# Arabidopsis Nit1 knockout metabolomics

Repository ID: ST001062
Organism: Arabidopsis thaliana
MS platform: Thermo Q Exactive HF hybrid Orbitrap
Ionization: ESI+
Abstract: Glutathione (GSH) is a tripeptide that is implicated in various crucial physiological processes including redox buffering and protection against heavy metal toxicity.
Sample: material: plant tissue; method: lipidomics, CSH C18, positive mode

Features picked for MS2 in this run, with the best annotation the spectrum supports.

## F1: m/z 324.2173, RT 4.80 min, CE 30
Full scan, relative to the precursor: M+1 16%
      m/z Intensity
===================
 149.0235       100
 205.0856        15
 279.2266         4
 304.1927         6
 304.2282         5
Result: Composition C18H30NO4+; not identified further. May be an in-source fragment. (p = 0.97).
Fragment ions: 149.0235: C8H5O3+

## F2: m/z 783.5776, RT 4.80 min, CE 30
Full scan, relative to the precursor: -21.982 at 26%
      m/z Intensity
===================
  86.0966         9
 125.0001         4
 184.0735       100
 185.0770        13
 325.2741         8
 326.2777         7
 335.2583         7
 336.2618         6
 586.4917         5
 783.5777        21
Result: No annotation.

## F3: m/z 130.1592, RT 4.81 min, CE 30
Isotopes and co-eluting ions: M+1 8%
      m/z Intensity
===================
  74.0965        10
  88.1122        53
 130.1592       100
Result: Composition C8H20N+; not identified further. Class: Organonitrogen compounds. (p = 1.00).
Fragment ions: 74.0965: C4H12N+ | 88.1122: C5H14N+ | 130.1592: precursor
